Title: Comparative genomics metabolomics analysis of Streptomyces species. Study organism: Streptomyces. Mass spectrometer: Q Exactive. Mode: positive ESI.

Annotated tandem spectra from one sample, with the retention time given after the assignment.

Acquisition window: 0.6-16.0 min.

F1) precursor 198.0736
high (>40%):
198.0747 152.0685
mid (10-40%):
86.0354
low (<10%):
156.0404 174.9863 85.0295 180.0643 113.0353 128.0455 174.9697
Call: Ion formula C7H13NNaO4+; adduct and structure open. This ion alone may not settle the call. Retention 294 s.
Fragment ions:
85.0295 = C4H5O2+
152.0685 = C6H11NNaO2+ loss of CH2O2
180.0643 = C7H11NNaO3+ loss of H2O
198.0747 = C7H13NNaO4+ precursor

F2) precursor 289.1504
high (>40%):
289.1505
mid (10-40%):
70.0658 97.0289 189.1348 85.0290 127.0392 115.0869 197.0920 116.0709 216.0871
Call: Tentative composition C11H21N4O5+. Retention 219 s.
Fragment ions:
70.0658 = C4H8N+
85.0290 = C4H5O2+
97.0289 = C5H5O2+
115.0869 = C5H11N2O+
116.0709 = C5H10NO2+
127.0392 = C6H7O3+
189.1348 = C7H17N4O2+
197.0920 = C9H13N2O3+ loss of C2H8N2O2
216.0871 = C9H14NO5+ loss of C2H7N3
289.1505 = C11H21N4O5+ precursor

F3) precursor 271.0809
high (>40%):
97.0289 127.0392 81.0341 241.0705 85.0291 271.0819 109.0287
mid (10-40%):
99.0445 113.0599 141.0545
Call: Ion formula C12H15O7+; adduct and structure open. Retention 212 s.
Fragment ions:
81.0341 = C5H5O+
85.0291 = C4H5O2+
97.0289 = C5H5O2+
99.0445 = C5H7O2+
109.0287 = C6H5O2+
113.0599 = C6H9O2+
127.0392 = C6H7O3+
141.0545 = C7H9O3+
241.0705 = C11H13O6+ loss of CH2O
271.0819 = C12H15O7+ precursor

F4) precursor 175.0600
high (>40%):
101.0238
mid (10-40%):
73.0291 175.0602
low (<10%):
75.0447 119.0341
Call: Ion formula C7H11O5+; adduct and structure open. Retention 298 s.
Fragment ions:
73.0291 = C3H5O2+
75.0447 = C3H7O2+
101.0238 = C4H5O3+ loss of C3H6O2
119.0341 = C4H7O4+ loss of C3H4O
175.0602 = C7H11O5+ precursor

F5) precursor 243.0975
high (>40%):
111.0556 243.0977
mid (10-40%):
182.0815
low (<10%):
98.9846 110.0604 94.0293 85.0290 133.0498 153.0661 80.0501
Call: Level 3: related to the [M+H]+ ion of 5-Methoxyuridine, COc1cn(C2OC(CO)C(O)C2O)c(=O)[nH]c1=O, with -O2 (-31.9898 Da). Formula C10H14N2O5, [M+H]+. Treat the relationship as a lead only. Retention 238 s.
Fragment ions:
85.0290 = C4H5O2+
94.0293 = C5H4NO+
111.0556 = C5H7N2O+
133.0498 = C5H9O4+
243.0977 = C10H15N2O5+ precursor

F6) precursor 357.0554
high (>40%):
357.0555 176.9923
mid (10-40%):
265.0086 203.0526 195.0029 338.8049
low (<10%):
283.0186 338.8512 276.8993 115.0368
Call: Likely formula C9H19O11P ([M+Na]+, ion C9H19NaO11P+). Retention 243 s.
Fragment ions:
115.0368 = C3H8NaO3+
176.9923 = C3H7NaO5P+
195.0029 = C3H9NaO6P+
203.0526 = C6H12NaO6+
265.0086 = C6H11NaO8P+ loss of C3H8O3
357.0555 = C9H19NaO11P+ precursor
Possible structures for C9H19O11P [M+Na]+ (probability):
Glycerylphosphoinositol, O=P(O)(OCC(O)CO)OC1C(O)C(O)C(O)C(O)C1O, p=40%
O=P(O)(OC(CO)CO)OC1C(O)C(O)C(O)C(O)C1O (in silico), p=5%
O=P(O)(OCC(O)CO)OC1OC(CO)C(O)C(O)C1O, p=4%
not listed, p=51%

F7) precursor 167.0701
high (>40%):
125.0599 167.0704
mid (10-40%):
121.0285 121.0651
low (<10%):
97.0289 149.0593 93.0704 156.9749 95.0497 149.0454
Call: Ion formula C9H11O3+; adduct and structure open. Retention 240 s.
Fragment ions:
93.0704 = C7H9+ loss of C2H2O3
95.0497 = C6H7O+ loss of C3H4O2
97.0289 = C5H5O2+ loss of C4H6O
121.0285 = C7H5O2+ loss of C2H6O
121.0651 = C8H9O+ loss of CH2O2
125.0599 = C7H9O2+ loss of C2H2O
149.0593 = C9H9O2+ loss of H2O
167.0704 = C9H11O3+ precursor

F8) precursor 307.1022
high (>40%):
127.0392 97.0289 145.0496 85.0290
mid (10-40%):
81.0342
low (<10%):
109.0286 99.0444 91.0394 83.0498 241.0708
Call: Ion formula C12H19O9+; adduct and structure open. Retention 233 s.
Fragment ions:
81.0342 = C5H5O+
83.0498 = C5H7O+
85.0290 = C4H5O2+
91.0394 = C3H7O3+
97.0289 = C5H5O2+
99.0444 = C5H7O2+
109.0286 = C6H5O2+
127.0392 = C6H7O3+
145.0496 = C6H9O4+
241.0708 = C11H13O6+ loss of CH6O3

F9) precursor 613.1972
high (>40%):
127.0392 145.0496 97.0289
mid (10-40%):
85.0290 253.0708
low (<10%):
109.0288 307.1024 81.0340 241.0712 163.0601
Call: Tentative composition C24H37O18+. Retention 226 s.
Fragment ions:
81.0340 = C5H5O+
85.0290 = C4H5O2+
97.0289 = C5H5O2+
109.0288 = C6H5O2+
127.0392 = C6H7O3+
145.0496 = C6H9O4+
163.0601 = C6H11O5+
241.0712 = C11H13O6+
253.0708 = C12H13O6+
307.1024 = C12H19O9+

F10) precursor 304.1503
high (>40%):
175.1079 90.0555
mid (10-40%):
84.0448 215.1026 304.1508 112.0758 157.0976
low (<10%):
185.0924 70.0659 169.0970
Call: Likely formula C12H21N3O6 ([M+H]+, ion C12H22N3O6+). Class: Carboxylic acids and derivatives. Retention 235 s.
Fragment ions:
70.0659 = C4H8N+
84.0448 = C4H6NO+
90.0555 = C3H8NO2+
112.0758 = C6H10NO+
157.0976 = C7H13N2O2+
169.0970 = C8H13N2O2+
175.1079 = C7H15N2O3+
185.0924 = C8H13N2O3+
215.1026 = C9H15N2O4+ loss of C3H7NO2
304.1508 = C12H22N3O6+ precursor
Possible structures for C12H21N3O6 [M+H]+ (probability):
CCC(NC(=O)CCC(N)C(=O)O)C(=O)NC(C)C(=O)O (in silico), p=17%
not listed, p=83%

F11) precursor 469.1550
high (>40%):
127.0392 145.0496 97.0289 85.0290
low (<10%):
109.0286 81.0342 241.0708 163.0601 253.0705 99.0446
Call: Ion formula C18H29O14+; adduct and structure open. Retention 213 s.
Fragment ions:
81.0342 = C5H5O+
85.0290 = C4H5O2+
97.0289 = C5H5O2+
99.0446 = C5H7O2+
109.0286 = C6H5O2+
127.0392 = C6H7O3+
145.0496 = C6H9O4+
163.0601 = C6H11O5+
241.0708 = C11H13O6+
253.0705 = C12H13O6+

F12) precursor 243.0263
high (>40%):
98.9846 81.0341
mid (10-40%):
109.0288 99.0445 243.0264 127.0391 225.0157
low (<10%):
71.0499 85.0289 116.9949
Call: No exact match. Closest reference: 6-phosphogluconic acid, O=C(O)C(O)C(O)C(O)C(O)COP(=O)(O)O ([M+H-H2O]+ 259.0213), shifted by -15.9949 (-O). Ion formula C6H12O8P+. The formula is firmer than the structure. Retention 255 s.
Fragment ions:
71.0499 = C4H7O+
81.0341 = C5H5O+
85.0289 = C4H5O2+
98.9846 = H4O4P+
99.0445 = C5H7O2+
109.0288 = C6H5O2+
243.0264 = C6H12O8P+ precursor

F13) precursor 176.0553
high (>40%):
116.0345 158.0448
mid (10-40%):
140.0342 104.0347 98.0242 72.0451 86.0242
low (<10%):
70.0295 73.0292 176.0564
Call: Ion formula C6H10NO5+; adduct and structure open. Class: Carboxylic acids and derivatives. Retention 241 s.
Fragment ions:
70.0295 = C3H4NO+
72.0451 = C3H6NO+
73.0292 = C3H5O2+
86.0242 = C3H4NO2+ loss of C3H6O3
98.0242 = C4H4NO2+ loss of C2H6O3
104.0347 = C3H6NO3+ loss of C3H4O2
116.0345 = C4H6NO3+ loss of C2H4O2
140.0342 = C6H6NO3+ loss of 2 H2O
158.0448 = C6H8NO4+ loss of H2O
176.0564 = C6H10NO5+ precursor

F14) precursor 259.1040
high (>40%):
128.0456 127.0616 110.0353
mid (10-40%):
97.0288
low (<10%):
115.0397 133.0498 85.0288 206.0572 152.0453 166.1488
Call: Putatively Acadesine (C9H14N4O5, [M+H]+): NC(=O)c1ncn(C2OC(CO)C(O)C2O)c1N A positional isomer or stereoisomer could give the same spectrum. Compound class: Nucleosides, nucleotides, and analogues / Imidazole ribonucleosides and ribonucleotides. Retention 225 s.
Fragment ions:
85.0288 = C4H5O2+
97.0288 = C5H5O2+
110.0353 = C4H4N3O+
115.0397 = C5H7O3+
127.0616 = C4H7N4O+ (piece *n1cnc(C(N)=O)c1N)
128.0456 = C4H6N3O2+
133.0498 = C5H9O4+ (piece *C1OC(CO)C(O)C1O)
152.0453 = C6H6N3O2+
206.0572 = C9H8N3O3+ loss of 2 H2O + NH3

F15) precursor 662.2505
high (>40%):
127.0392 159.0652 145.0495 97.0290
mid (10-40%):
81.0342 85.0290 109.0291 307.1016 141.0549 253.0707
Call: Likely formula C25H40O19 ([M+NH4]+, ion C25H44NO19+). Retention 264 s.
Fragment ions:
81.0342 = C5H5O+
85.0290 = C4H5O2+
97.0290 = C5H5O2+
109.0291 = C6H5O2+
127.0392 = C6H7O3+
141.0549 = C7H9O3+
145.0495 = C6H9O4+
159.0652 = C7H11O4+
253.0707 = C12H13O6+

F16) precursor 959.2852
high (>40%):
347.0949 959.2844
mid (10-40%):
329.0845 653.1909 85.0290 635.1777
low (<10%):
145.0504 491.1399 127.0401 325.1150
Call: Likely formula C36H56O28 ([M+Na]+, ion C36H56NaO28+). Retention 236 s.
Fragment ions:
85.0290 = C4H5O2+
127.0401 = C6H7O3+
145.0504 = C6H9O4+
325.1150 = C12H21O10+
329.0845 = C12H18NaO9+
347.0949 = C12H20NaO10+
653.1909 = C24H38NaO19+
959.2844 = C36H56NaO28+ precursor
Possible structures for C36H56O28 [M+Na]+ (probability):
Neoagarohexaose, OCC1OC(O)C(O)C(OC2OC3COC(C2O)C3OC2OC(CO)C(O)C(OC3OC4COC(C3O)C4OC3OC(CO)C(O)C(OC4OC5COC(C5O)C4O)C3O)C2O)C1O, p=29%
OCC1OC(OC2C3COC2C(O)C(OC2C(O)C(CO)OC(OC4C5COC4C(O)C(OC4C(O)C(CO)OC(OC6C7COC6C(O)C(O)O7)C4O)O5)C2O)O3)C(O)C(O)C1O, p=8%
O=CC(O)C(OC1OC2COC(C1O)C2OC1OC(CO)C(O)C(OC2OC3COC(C2O)C3OC2OC(CO)C(O)C(OC3OC4COC(C4O)C3O)C2O)C1O)C(O)C(O)CO, p=7%
OCC1OC2OC3C4COC3C(O)C(O4)OC3C(CO)OC(OC4C(CO)OC(OC5C(CO)OC(OC6C(CO)OC(OC1C(O)C2O)C(O)C6O)C1OC51)C(O)C4O)C(O)C3O, p=7%
not listed, p=49%

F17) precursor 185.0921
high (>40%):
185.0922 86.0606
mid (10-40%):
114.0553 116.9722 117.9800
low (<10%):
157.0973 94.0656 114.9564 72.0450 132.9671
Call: Ion formula C8H13N2O3+; adduct and structure open. Retention 268 s.
Fragment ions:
72.0450 = C3H6NO+
86.0606 = C4H8NO+ loss of C4H5NO2
94.0656 = C6H8N+ loss of C2H5NO3
114.0553 = C5H8NO2+ loss of C3H5NO
157.0973 = C7H13N2O2+ loss of CO
185.0922 = C8H13N2O3+ precursor

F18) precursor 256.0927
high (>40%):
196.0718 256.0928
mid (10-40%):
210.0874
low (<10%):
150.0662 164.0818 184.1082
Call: Ion formula C10H14N3O5+; adduct and structure open. Retention 251 s.
Fragment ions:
150.0662 = C7H8N3O+
196.0718 = C8H10N3O3+ loss of C2H4O2
210.0874 = C9H12N3O3+ loss of CH2O2
256.0928 = C10H14N3O5+ precursor

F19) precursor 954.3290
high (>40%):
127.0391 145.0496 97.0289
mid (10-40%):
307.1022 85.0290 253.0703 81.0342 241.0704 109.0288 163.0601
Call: Likely formula C36H56O28 ([M+NH4]+, ion C36H60NO28+). Retention 227 s.
Fragment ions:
81.0342 = C5H5O+
85.0290 = C4H5O2+
97.0289 = C5H5O2+
109.0288 = C6H5O2+
127.0391 = C6H7O3+
145.0496 = C6H9O4+
163.0601 = C6H11O5+

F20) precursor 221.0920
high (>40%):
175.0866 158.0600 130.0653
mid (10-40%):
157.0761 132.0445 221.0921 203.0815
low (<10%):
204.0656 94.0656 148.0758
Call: Likely formula C11H12N2O3 ([M+H]+, ion C11H13N2O3+). Class: Indoles and derivatives. Retention 247 s.
Fragment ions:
130.0653 = C9H8N+ loss of C2H5NO3
132.0445 = C8H6NO+ loss of C3H7NO2
157.0761 = C10H9N2+ loss of CH2O2 + H2O
158.0600 = C10H8NO+ loss of CH5NO2
175.0866 = C10H11N2O+ loss of CH2O2
203.0815 = C11H11N2O2+ loss of H2O
221.0921 = C11H13N2O3+ precursor
Possible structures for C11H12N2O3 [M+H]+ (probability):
Oxindolylalanine, NC(CC1C(=O)Nc2ccccc21)C(=O)O, p=38%
O=C(O)C1CC2c3ccccc3NOC2N1, p=4%
2-(3-amino-2-oxo-3,4-dihydro-1H-quinolin-4-yl)acetic acid, NC1C(=O)Nc2ccccc2C1CC(=O)O, p=4%
O=C(O)C1CC2(O)c3ccccc3NC2N1, p=3%
not listed, p=51%

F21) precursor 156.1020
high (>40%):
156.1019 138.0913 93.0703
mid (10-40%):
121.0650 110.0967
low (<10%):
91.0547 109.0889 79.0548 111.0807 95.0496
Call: Level 3: related to the [M+H]+ ion of Metaraminol, CC(N)C(O)c1cccc(O)c1, with -C (-12.0000 Da). Ion C8H14NO2+, neutral C8H13NO2. The scaffold is a hypothesis. Retention 300 s.
Fragment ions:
79.0548 = C6H7+ loss of C2H7NO2
91.0547 = C7H7+ loss of CH7NO2
93.0703 = C7H9+ loss of CH5NO2
95.0496 = C6H7O+ loss of C2H7NO
121.0650 = C8H9O+ loss of H2O + NH3
138.0913 = C8H12NO+ loss of H2O
156.1019 = C8H14NO2+ precursor

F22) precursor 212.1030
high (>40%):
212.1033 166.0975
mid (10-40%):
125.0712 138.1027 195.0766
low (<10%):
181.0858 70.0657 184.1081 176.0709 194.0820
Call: Ion formula C9H14N3O3+; adduct and structure open. Retention 270 s.
Fragment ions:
70.0657 = C4H8N+
125.0712 = C6H9N2O+ loss of C3H5NO2
138.1027 = C7H12N3+ loss of C2H2O3
166.0975 = C8H12N3O+ loss of CH2O2
181.0858 = C8H11N3O2+•
184.1081 = C8H14N3O2+ loss of CO
195.0766 = C9H11N2O3+ loss of NH3
212.1033 = C9H14N3O3+ precursor

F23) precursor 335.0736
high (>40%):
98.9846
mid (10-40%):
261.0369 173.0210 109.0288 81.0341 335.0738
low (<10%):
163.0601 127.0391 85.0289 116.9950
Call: Likely formula C9H19O11P ([M+H]+, ion C9H20O11P+). Class: Glycerophospholipids. Retention 236 s.
Fragment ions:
81.0341 = C5H5O+
98.9846 = H4O4P+
109.0288 = C6H5O2+
163.0601 = C6H11O5+
173.0210 = C3H10O6P+
261.0369 = C6H14O9P+ loss of C3H6O2
335.0738 = C9H20O11P+ precursor
Possible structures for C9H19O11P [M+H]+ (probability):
Glycerylphosphoinositol, O=P(O)(OCC(O)CO)OC1C(O)C(O)C(O)C(O)C1O, p=22%
O=P(O)(OCC(O)CO)OC1OC(CO)C(O)C(O)C1O, p=4%
O=P(O)(OC(CO)CO)OC1C(O)C(O)C(O)C(O)C1O (in silico), p=3%
not listed, p=71%

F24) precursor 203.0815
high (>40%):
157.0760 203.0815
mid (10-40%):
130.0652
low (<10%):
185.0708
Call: Ion formula C11H11N2O2+; adduct and structure open. Retention 248 s.
Fragment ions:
130.0652 = C9H8N+ loss of C2H3NO2
157.0760 = C10H9N2+ loss of CH2O2
185.0708 = C11H9N2O+ loss of H2O
203.0815 = C11H11N2O2+ precursor
Possible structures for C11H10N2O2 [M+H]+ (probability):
Imino-tryptophan, N=C(Cc1c[nH]c2ccccc12)C(=O)O, p=11%
not listed, p=89%

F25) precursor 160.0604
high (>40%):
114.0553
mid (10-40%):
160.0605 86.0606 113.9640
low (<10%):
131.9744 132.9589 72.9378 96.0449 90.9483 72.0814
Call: Ion formula C6H10NO4+; adduct and structure open. Retention 233 s.
Fragment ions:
86.0606 = C4H8NO+ loss of C2H2O3
114.0553 = C5H8NO2+ loss of CH2O2
160.0605 = C6H10NO4+ precursor
Possible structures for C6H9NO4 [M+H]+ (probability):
5-hydroxy-6-oxopiperidine-2-carboxylic acid, O=C1NC(C(=O)O)CCC1O, p=17%
2-iminohexanedioic acid, N=C(CCCC(=O)O)C(=O)O, p=17%
O=C(O)C1CCC(C(=O)O)N1, p=15%
not listed, p=51%

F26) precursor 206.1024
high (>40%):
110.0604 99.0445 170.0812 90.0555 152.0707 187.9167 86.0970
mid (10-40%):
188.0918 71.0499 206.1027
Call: Ion formula C8H16NO5+; adduct and structure open. This ion alone may not settle the call. Retention 246 s.
Fragment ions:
71.0499 = C4H7O+
86.0970 = C5H12N+
90.0555 = C3H8NO2+
99.0445 = C5H7O2+
110.0604 = C6H8NO+ loss of C2H8O4
152.0707 = C8H10NO2+ loss of 3 H2O
170.0812 = C8H12NO3+ loss of 2 H2O
188.0918 = C8H14NO4+ loss of H2O
206.1027 = C8H16NO5+ precursor
